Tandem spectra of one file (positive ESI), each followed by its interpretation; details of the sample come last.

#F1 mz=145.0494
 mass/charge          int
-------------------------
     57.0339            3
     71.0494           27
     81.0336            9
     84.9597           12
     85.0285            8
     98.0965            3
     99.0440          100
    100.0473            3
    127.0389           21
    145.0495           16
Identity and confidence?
Ion formula C6H9O4+; adduct and structure open. It comes off at 0.0 min.
Peak formulas, by exact mass: 145.0495: precursor | 127.0389: C6H7O3+ | 99.0440: C5H7O2+ | 85.0285: C4H5O2+ | 81.0336: C5H5O+ | 71.0494: C4H7O+

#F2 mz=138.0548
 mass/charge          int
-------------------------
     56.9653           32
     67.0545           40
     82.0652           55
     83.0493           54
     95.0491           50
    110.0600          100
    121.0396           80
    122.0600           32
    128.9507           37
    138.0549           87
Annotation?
Ion formula C7H8NO2+; adduct and structure open. It comes off at 0.1 min.
Peak formulas, by exact mass: 138.0549: precursor | 110.0600: C6H8NO+ | 95.0491: C6H7O+ | 83.0493: C5H7O+ | 82.0652: C5H8N+ | 67.0545: C5H7+

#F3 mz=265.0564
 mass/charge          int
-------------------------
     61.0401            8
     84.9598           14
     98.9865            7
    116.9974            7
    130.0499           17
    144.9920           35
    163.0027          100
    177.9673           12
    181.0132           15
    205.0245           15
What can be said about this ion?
Unassigned. It comes off at 0.1 min.

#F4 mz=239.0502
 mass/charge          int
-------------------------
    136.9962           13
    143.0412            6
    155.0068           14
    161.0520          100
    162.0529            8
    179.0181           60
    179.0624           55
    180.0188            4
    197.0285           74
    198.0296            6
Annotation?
Not annotated. It comes off at 0.2 min.

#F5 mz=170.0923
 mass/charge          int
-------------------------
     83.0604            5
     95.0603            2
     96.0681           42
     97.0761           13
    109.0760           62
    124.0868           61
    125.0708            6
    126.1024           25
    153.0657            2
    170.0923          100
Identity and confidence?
[M+H]+, C7H11N3O2, Cn1cncc1CC(N)C(=O)O, 3-methylhistidine [level 2] The isomer 1-Methyl-L-histidine (Cn1cnc(CC(N)C(=O)O)c1) fits about as well. It comes off at 0.2 min.
Peak formulas, by exact mass: 170.0923: precursor | 153.0657: C7H9N2O2+ | 126.1024: C6H12N3+ | 125.0708: C6H9N2O+ | 124.0868: C6H10N3+ | 109.0760: C6H9N2+ | 97.0761: C5H9N2+ | 95.0603: C5H7N2+ | 83.0604: C4H7N2+

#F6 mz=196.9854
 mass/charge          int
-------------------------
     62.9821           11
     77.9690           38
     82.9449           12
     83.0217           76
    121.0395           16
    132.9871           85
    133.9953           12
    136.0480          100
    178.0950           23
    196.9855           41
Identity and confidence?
No annotation. It comes off at 0.3 min.

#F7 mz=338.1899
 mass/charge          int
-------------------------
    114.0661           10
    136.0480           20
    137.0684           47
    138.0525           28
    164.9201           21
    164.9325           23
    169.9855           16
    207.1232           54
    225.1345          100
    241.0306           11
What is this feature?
Not annotated. It comes off at 0.3 min.

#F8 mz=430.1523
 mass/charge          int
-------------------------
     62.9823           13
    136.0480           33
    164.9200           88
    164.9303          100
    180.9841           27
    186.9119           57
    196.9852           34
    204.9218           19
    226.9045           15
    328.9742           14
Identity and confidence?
No confident match or formula. It comes off at 0.3 min.

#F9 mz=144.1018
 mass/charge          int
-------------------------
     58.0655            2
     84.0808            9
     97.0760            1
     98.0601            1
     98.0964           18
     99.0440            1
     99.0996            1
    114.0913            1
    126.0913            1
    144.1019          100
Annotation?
Ion formula C7H14NO2+; adduct and structure open. It comes off at 0.3 min.
Peak formulas, by exact mass: 144.1019: precursor | 126.0913: C7H12NO+ | 99.0440: C5H7O2+ | 98.0964: C6H12N+ | 84.0808: C5H10N+ | 58.0655: C3H8N+

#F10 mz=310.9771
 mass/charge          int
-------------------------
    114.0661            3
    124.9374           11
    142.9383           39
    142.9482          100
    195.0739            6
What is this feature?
Unassigned. It comes off at 0.3 min.

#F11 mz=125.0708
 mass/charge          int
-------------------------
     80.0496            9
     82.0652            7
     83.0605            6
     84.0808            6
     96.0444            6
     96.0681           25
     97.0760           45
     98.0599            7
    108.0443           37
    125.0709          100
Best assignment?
Ion formula C6H9N2O+; adduct and structure open. It comes off at 0.3 min.
Peak formulas, by exact mass: 125.0709: precursor | 108.0443: C6H6NO+ | 98.0599: C5H8NO+ | 97.0760: C5H9N2+ | 96.0444: C5H6NO+ | 83.0605: C4H7N2+ | 82.0652: C5H8N+ | 80.0496: C5H6N+

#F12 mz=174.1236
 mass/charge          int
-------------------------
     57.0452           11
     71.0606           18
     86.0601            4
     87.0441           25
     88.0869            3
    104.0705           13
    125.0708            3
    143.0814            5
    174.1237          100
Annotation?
Likely formula C7H15N3O2 ([M+H]+, ion C7H16N3O2+). It comes off at 0.4 min.
Structure candidates for C7H15N3O2 [M+H]+, most likely first: CN=C(NC)NCCCC(=O)O (in silico) (21%) | not listed (79%)
Peak formulas, by exact mass: 174.1237: precursor | 143.0814: C6H11N2O2+ | 125.0708: C6H9N2O+ | 104.0705: C4H10NO2+ | 88.0869: C3H10N3+ | 87.0441: C4H7O2+ | 86.0601: C4H8NO+ | 71.0606: C3H7N2+ | 57.0452: C2H5N2+

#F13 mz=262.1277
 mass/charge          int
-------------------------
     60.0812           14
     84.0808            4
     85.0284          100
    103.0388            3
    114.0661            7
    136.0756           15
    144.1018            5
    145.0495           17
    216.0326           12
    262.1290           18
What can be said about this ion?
acylcarnitine; CAR 4:1;O2; C11H19NO6; [M+H]+. It comes off at 0.4 min.
Peak formulas, by exact mass: 262.1290: precursor | 145.0495: C6H9O4+ | 144.1018: C7H14NO2+ | 136.0756: C8H10NO+ | 85.0284: C4H5O2+ | 60.0812: C3H10N+

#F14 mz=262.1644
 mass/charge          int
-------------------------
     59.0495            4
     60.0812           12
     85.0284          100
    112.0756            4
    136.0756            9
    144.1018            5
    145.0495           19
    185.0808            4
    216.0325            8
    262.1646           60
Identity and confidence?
Fragments are those of a acylcarnitine. Mass fits CAR 5:0;O, C12H23NO5, as [M+H]+. It comes off at 0.4 min.
Peak formulas, by exact mass: 262.1646: precursor | 145.0495: C6H9O4+ | 144.1018: C7H14NO2+ | 136.0756: C8H10NO+ | 112.0756: C6H10NO+ | 85.0284: C4H5O2+ | 60.0812: C3H10N+

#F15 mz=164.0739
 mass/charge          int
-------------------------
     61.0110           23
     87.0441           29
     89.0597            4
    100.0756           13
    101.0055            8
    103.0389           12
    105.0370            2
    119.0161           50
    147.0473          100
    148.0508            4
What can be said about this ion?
Ion formula C6H14NO2S+; adduct and structure open. Class: Carboxylic acids and derivatives. It comes off at 0.4 min.
Peak formulas, by exact mass: 147.0473: C6H11O2S+ | 119.0161: C4H7O2S+ | 101.0055: C4H5OS+ | 100.0756: C5H10NO+ | 87.0441: C4H7O2+ | 61.0110: C2H5S+

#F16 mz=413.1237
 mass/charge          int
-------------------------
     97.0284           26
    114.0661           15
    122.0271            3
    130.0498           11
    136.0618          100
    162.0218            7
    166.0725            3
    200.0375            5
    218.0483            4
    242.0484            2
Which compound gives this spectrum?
Likely formula C15H20N6O6S ([M+H]+, ion C15H21N6O6S+). It comes off at 0.5 min.
Structure candidates for C15H20N6O6S [M+H]+, most likely first: CC(=O)NC(CSCC1OC(n2cnc3c(N)ncnc32)C(O)C1O)C(=O)O (in silico) (22%) | not listed (78%)
Peak formulas, by exact mass: 200.0375: C8H10NO3S+ | 162.0218: C5H8NO3S+ | 136.0618: C5H6N5+ | 130.0498: C5H8NO3+ | 114.0661: C4H8N3O+ | 97.0284: C5H5O2+

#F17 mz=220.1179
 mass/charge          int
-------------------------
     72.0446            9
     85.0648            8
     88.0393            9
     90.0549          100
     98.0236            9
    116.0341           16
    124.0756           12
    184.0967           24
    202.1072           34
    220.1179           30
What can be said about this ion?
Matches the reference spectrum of pantothenic acid. Formula C9H17NO5, ion [M+H]+, structure CC(C)(CO)C(O)C(=O)NCCC(=O)O. It comes off at 0.5 min.
Peak formulas, by exact mass: 220.1179: precursor | 202.1072: C9H16NO4+ | 184.0967: C9H14NO3+ | 124.0756: C7H10NO+ | 116.0341: C4H6NO3+ | 98.0236: C4H4NO2+ | 90.0549: C3H8NO2+ | 85.0648: C5H9O+ | 72.0446: C3H6NO+

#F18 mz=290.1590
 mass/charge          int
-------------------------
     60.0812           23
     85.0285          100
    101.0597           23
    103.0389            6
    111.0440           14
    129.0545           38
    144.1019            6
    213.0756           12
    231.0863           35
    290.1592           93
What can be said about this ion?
CAR 6:1;O2, C13H23NO6, [M+H]+ (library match). It comes off at 0.5 min.
Peak formulas, by exact mass: 290.1592: precursor | 231.0863: C10H15O6+ | 213.0756: C10H13O5+ | 144.1019: C7H14NO2+ | 129.0545: C6H9O3+ | 111.0440: C6H7O2+ | 103.0389: C4H7O3+ | 101.0597: C5H9O2+ | 85.0285: C4H5O2+ | 60.0812: C3H10N+

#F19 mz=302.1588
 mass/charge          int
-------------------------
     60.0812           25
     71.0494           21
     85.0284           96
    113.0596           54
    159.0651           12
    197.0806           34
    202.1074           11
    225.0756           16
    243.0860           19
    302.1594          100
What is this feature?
CAR 7:2;O2, C14H23NO6, [M+H]+; acylcarnitine by its class-specific fragments. It comes off at 0.5 min.
Peak formulas, by exact mass: 302.1594: precursor | 243.0860: C11H15O6+ | 225.0756: C11H13O5+ | 202.1074: C9H16NO4+ | 197.0806: C10H13O4+ | 159.0651: C7H11O4+ | 113.0596: C6H9O2+ | 85.0284: C4H5O2+ | 71.0494: C4H7O+ | 60.0812: C3H10N+

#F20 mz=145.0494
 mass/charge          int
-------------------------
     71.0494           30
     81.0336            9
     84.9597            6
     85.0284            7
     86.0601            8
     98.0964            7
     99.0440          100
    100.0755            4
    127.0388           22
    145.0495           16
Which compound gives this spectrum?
Ion formula C6H9O4+; adduct and structure open. It comes off at 0.6 min.
Peak formulas, by exact mass: 145.0495: precursor | 127.0388: C6H7O3+ | 99.0440: C5H7O2+ | 85.0284: C4H5O2+ | 81.0336: C5H5O+ | 71.0494: C4H7O+

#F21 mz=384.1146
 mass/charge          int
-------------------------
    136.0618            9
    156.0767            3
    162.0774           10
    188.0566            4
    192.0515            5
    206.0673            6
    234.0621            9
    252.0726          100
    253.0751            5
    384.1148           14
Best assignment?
Putatively S-N6-succinyladenosine (C14H17N5O8, [M+H]+): O=C(O)CC(Nc1ncnc2c1ncn2C1OC(CO)C(O)C1O)C(=O)O. It comes off at 0.6 min.
Peak formulas, by exact mass: 384.1148: precursor | 252.0726: C9H10N5O4+ | 234.0621: C9H8N5O3+ | 206.0673: C8H8N5O2+ | 192.0515: C7H6N5O2+ | 188.0566: C8H6N5O+ | 162.0774: C7H8N5+ | 136.0618: C5H6N5+ protonated adenine

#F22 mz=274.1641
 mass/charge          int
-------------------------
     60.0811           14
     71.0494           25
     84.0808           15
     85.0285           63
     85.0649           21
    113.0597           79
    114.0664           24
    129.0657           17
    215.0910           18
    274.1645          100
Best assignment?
acylcarnitine; CAR 6:1;O; C13H23NO5; [M+H]+. It comes off at 0.6 min.
Peak formulas, by exact mass: 274.1645: precursor | 215.0910: C10H15O5+ | 113.0597: C6H9O2+ | 85.0649: C5H9O+ | 85.0285: C4H5O2+ | 84.0808: C5H10N+ | 71.0494: C4H7O+ | 60.0811: C3H10N+

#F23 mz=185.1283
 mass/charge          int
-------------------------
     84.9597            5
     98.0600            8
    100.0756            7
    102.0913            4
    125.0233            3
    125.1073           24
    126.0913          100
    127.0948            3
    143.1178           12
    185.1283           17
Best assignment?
Ion formula C9H17N2O2+; adduct and structure open. It comes off at 0.6 min.
Peak formulas, by exact mass: 185.1283: precursor | 143.1178: C7H15N2O+ | 126.0913: C7H12NO+ | 125.1073: C7H13N2+ | 100.0756: C5H10NO+ | 98.0600: C5H8NO+

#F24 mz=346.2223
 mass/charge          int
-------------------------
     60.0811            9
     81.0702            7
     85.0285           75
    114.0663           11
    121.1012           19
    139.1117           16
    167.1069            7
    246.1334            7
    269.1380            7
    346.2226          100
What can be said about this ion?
acylcarnitine; CAR 10:1;O2; C17H31NO6; [M+H]+. It comes off at 0.6 min.
Peak formulas, by exact mass: 346.2226: precursor | 269.1380: C14H21O5+ | 246.1334: C11H20NO5+ | 167.1069: C10H15O2+ | 139.1117: C9H15O+ | 121.1012: C9H13+ | 85.0285: C4H5O2+ | 81.0702: C6H9+ | 60.0811: C3H10N+

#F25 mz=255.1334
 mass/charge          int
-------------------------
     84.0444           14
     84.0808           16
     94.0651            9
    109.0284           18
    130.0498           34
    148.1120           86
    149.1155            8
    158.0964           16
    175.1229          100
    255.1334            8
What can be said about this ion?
Likely formula C12H18N2O4 ([M+H]+, ion C12H19N2O4+). Class: Carboxylic acids and derivatives. It comes off at 0.6 min.
Structure candidates for C12H18N2O4 [M+H]+, most likely first: pyrraline, NC(CCCCn1c(C=O)ccc1CO)C(=O)O (21%) | CCC=CC=CC(=O)NC(CCC(N)=O)C(=O)O (in silico) (3%) | not listed (76%)
Peak formulas, by exact mass: 255.1334: precursor | 175.1229: C11H15N2+ | 158.0964: C11H12N+ | 148.1120: C10H14N+ | 130.0498: C5H8NO3+ | 109.0284: C6H5O2+ | 94.0651: C6H8N+ | 84.0808: C5H10N+ | 84.0444: C4H6NO+

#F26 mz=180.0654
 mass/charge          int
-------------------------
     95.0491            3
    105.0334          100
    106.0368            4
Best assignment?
Ion formula C9H10NO3+; adduct and structure open. Class: Benzene and substituted derivatives. It comes off at 0.6 min.
Peak formulas, by exact mass: 105.0334: C7H5O+

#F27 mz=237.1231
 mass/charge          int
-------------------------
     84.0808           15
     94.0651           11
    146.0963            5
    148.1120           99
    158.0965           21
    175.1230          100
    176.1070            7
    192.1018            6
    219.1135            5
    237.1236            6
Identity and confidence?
Ion formula C12H17N2O3+; adduct and structure open. It comes off at 0.6 min.
Structure candidates for C12H18N2O4 [M+H-H2O]+, most likely first: pyrraline, NC(CCCCn1c(C=O)ccc1CO)C(=O)O (25%) | not listed (75%)
Peak formulas, by exact mass: 237.1236: precursor | 219.1135: C12H15N2O2+ | 192.1018: C11H14NO2+ | 176.1070: C11H14NO+ | 175.1230: C11H15N2+ | 158.0965: C11H12N+ | 148.1120: C10H14N+ | 146.0963: C10H12N+ | 94.0651: C6H8N+ | 84.0808: C5H10N+

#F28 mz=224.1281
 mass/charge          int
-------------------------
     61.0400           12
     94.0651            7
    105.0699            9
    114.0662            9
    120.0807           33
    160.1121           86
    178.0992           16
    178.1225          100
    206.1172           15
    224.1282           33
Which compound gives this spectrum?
Ion formula C12H18NO3+; adduct and structure open. It comes off at 0.6 min.
Peak formulas, by exact mass: 224.1282: precursor | 206.1172: C12H16NO2+ | 178.1225: C11H16NO+ | 178.0992: C11H14O2+• | 160.1121: C11H14N+ | 120.0807: C8H10N+ | 105.0699: C8H9+ | 94.0651: C6H8N+

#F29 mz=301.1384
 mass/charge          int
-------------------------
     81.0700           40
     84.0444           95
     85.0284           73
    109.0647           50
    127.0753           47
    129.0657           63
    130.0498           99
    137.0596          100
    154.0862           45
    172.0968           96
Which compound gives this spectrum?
Likely formula C13H20N2O6 ([M+H]+, ion C13H21N2O6+). Class: Carboxylic acids and derivatives. It comes off at 0.8 min.
Peak formulas, by exact mass: 172.0968: C8H14NO3+ | 154.0862: C8H12NO2+ | 137.0596: C8H9O2+ | 130.0498: C5H8NO3+ | 129.0657: C5H9N2O2+ | 127.0753: C7H11O2+ | 109.0647: C7H9O+ | 85.0284: C4H5O2+ | 84.0444: C4H6NO+ | 81.0700: C6H9+

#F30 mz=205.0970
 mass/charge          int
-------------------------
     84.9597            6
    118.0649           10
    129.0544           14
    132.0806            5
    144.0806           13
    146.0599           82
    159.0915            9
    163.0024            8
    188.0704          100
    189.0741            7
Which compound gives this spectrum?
[M+H]+, C11H12N2O2, C(=O)(O)C(N)Cc1c[nH]c2ccccc12, Tryptophan [level 2] Could also be O=C(O)CNCc1c[nH]c2ccccc12. It comes off at 0.8 min.
Peak formulas, by exact mass: 188.0704: C11H10NO2+ | 159.0915: C10H11N2+ | 146.0599: C9H8NO+ | 144.0806: C10H10N+ | 132.0806: C9H10N+ | 118.0649: C8H8N+

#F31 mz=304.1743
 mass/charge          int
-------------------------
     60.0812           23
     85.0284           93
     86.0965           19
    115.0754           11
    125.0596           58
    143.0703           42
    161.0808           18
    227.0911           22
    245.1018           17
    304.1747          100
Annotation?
Fragments are those of a acylcarnitine. Mass fits CAR 7:1;O2, C14H25NO6, as [M+H]+. It comes off at 0.9 min.
Peak formulas, by exact mass: 304.1747: precursor | 245.1018: C11H17O6+ | 227.0911: C11H15O5+ | 161.0808: C7H13O4+ | 143.0703: C7H11O3+ | 125.0596: C7H9O2+ | 115.0754: C6H11O2+ | 86.0965: C5H12N+ | 85.0284: C4H5O2+ | 60.0812: C3H10N+

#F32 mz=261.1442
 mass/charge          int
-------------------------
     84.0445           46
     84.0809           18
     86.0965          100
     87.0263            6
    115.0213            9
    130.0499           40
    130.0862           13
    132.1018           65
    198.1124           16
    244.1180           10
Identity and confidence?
gamma-Glutamylleucine, C11H20N2O5, [M+H]+, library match (level 2). SMILES CC(C)CC(NC(=O)CCC(N)C(=O)O)C(=O)O Regioisomers cannot be ruled out by MS2. It comes off at 0.9 min.
Peak formulas, by exact mass: 244.1180: C11H18NO5+ | 198.1124: C10H16NO3+ | 132.1018: C6H14NO2+ | 130.0499: C5H8NO3+ | 86.0965: C5H12N+ | 84.0445: C4H6NO+

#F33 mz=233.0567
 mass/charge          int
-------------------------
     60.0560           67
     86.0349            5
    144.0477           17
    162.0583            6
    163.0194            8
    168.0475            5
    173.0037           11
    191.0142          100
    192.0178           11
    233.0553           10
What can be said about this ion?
No annotation. It comes off at 0.9 min.

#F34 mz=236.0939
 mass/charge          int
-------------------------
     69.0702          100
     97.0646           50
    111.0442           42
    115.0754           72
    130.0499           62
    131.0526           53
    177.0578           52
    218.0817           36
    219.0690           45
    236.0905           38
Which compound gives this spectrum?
Likely formula C9H17NO4S ([M+H]+, ion C9H18NO4S+). It comes off at 1.0 min.
Structure candidates for C9H17NO4S [M+H]+, most likely first: 6-(2-amino-2-carboxyethyl)sulfanylhexanoic acid, NC(CSCCCCCC(=O)O)C(=O)O (38%) | not listed (62%)
Peak formulas, by exact mass: 219.0690: C9H15O4S+ | 177.0578: C7H13O3S+ | 131.0526: C6H11OS+ | 130.0499: C5H8NO3+ | 115.0754: C6H11O2+ | 111.0442: C6H7O2+ | 97.0646: C6H9O+ | 69.0702: C5H9+

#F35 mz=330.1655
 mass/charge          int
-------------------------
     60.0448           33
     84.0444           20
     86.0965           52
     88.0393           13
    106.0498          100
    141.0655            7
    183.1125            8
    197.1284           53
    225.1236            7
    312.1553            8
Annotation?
Ion formula C14H24N3O6+; adduct and structure open. Class: Carboxylic acids and derivatives. It comes off at 1.1 min.
Structure candidates, most likely first: Glu-Leu-Ser, CC(C)CC(NC(=O)C(N)CCC(=O)O)C(=O)NC(CO)C(=O)O as [M+H-H2O]+ (12%) | CC(C)CC(NC(=O)C1CCC(=O)N1)C(=O)NC(CO)C(=O)O as [M+H]+ (in silico) (7%) | Glu-Ile-Ser, CCC(C)C(NC(=O)C(N)CCC(=O)O)C(=O)NC(CO)C(=O)O as [M+H-H2O]+ (4%) | not listed (77%)
Peak formulas, by exact mass: 312.1553: C14H22N3O5+ | 225.1236: C11H17N2O3+ | 197.1284: C10H17N2O2+ | 183.1125: C9H15N2O2+ | 141.0655: C6H9N2O2+ | 106.0498: C3H8NO3+ | 88.0393: C3H6NO2+ | 86.0965: C5H12N+ | 84.0444: C4H6NO+ | 60.0448: C2H6NO+

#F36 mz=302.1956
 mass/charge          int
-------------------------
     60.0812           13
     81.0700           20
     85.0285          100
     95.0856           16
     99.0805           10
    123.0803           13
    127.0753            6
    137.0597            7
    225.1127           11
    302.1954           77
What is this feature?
CAR 8:1;O, C15H27NO5, [M+H]+; acylcarnitine by its class-specific fragments. Only the carbons, unsaturation and extra oxygens of the chain are known. It comes off at 1.2 min.
Peak formulas, by exact mass: 302.1954: precursor | 225.1127: C12H17O4+ | 137.0597: C8H9O2+ | 127.0753: C7H11O2+ | 123.0803: C8H11O+ | 99.0805: C6H11O+ | 95.0856: C7H11+ | 85.0285: C4H5O2+ | 81.0700: C6H9+ | 60.0812: C3H10N+

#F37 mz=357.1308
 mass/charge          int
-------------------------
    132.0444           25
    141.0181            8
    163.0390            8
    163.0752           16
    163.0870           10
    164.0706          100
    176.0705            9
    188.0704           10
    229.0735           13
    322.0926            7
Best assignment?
Likely formula C15H17NO8 ([M+NH4]+, ion C15H21N2O8+). It comes off at 1.2 min.
Structure candidates for C15H17NO8 [M+NH4]+, most likely first: 6-Hydroxy-5-methoxyindole glucuronide, COc1cc2cc[nH]c2cc1OC1OC(C(=O)O)C(O)C(O)C1O (10%) | 5-Hydroxy-6-methoxyindole glucuronide, COc1cc2[nH]ccc2cc1OC1OC(C(=O)O)C(O)C(O)C1O (4%) | not listed (86%)
Peak formulas, by exact mass: 322.0926: C15H16NO7+ | 229.0735: C13H11NO3+• | 188.0704: C11H10NO2+ | 176.0705: C10H10NO2+ | 164.0706: C9H10NO2+ | 163.0870: C9H11N2O+ | 163.0752: C10H11O2+ | 163.0390: C9H7O3+ | 141.0181: C6H5O4+ | 132.0444: C8H6NO+

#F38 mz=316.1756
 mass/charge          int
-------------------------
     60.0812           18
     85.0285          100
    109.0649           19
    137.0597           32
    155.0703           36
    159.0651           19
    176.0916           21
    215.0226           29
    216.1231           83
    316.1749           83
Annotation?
acylcarnitine; CAR 8:2;O2; C15H25NO6; [M+H]+. It comes off at 1.2 min.
Peak formulas, by exact mass: 316.1749: precursor | 216.1231: C10H18NO4+ | 176.0916: C7H14NO4+ | 159.0651: C7H11O4+ | 155.0703: C8H11O3+ | 137.0597: C8H9O2+ | 109.0649: C7H9O+ | 85.0285: C4H5O2+ | 60.0812: C3H10N+

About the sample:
Organism: Homo sapiens
Instrument: Q Exactive
Material: urine
Method: C18 RP-UHPLC, positive mode, Q Exactive
Project: IIN - Seed Urine Data
